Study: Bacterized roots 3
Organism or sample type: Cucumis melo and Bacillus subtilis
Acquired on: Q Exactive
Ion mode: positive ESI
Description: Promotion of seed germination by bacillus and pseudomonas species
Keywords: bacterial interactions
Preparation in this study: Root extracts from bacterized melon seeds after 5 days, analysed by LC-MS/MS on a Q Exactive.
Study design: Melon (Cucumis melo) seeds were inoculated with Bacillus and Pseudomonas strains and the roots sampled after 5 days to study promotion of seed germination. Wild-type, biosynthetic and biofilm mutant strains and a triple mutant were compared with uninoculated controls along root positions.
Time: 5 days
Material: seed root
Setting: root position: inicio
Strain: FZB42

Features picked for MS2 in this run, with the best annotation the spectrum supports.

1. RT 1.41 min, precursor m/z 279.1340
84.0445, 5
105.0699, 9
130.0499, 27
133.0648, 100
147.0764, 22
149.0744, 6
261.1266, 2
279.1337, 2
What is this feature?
Composition C14H19N2O4+; not identified further. (p = 0.99).
Peaks:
  m/z 84.0445 C4H6NO+ (loss of C10H13NO3)
  m/z 105.0699 C8H9+ (loss of C6H10N2O4)
  m/z 130.0499 C5H8NO3+ (loss of C9H11NO)
  m/z 133.0648 C9H9O+ (loss of C5H10N2O3)
  m/z 147.0764 C5H11N2O3+ (loss of C9H8O)
  m/z 279.1337 C14H19N2O4+ precursor

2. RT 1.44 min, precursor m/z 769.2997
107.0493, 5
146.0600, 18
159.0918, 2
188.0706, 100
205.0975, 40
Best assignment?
No confident match or formula.

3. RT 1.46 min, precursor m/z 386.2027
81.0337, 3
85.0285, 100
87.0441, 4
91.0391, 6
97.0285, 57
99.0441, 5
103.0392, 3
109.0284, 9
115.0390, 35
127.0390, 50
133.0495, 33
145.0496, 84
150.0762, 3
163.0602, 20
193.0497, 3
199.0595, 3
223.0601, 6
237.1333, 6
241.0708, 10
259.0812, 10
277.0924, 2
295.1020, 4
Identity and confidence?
Likely formula C15H28O10 ([M+NH4]+, ion C15H32NO10+). (p = 1.00).
Structure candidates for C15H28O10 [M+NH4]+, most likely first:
  7% CCCCOC1OC(COC2OCC(O)C(O)C2O)C(O)C(O)C1O (in silico)
  5% CCC(C)OC1OC(COC2OCC(O)C(O)C2O)C(O)C(O)C1O (in silico)
  4% CC(C)COC1OC(COC2OCC(O)C(O)C2O)C(O)C(O)C1O (in silico)
  84% none of these
Peaks:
  m/z 85.0285 C4H5O2+
  m/z 91.0391 C3H7O3+
  m/z 97.0285 C5H5O2+
  m/z 99.0441 C5H7O2+
  m/z 109.0284 C6H5O2+
  m/z 115.0390 C5H7O3+
  m/z 127.0390 C6H7O3+
  m/z 133.0495 C5H9O4+
  m/z 145.0496 C6H9O4+
  m/z 163.0602 C6H11O5+
  m/z 237.1333 C10H21O6+ (loss of C5H11NO4)
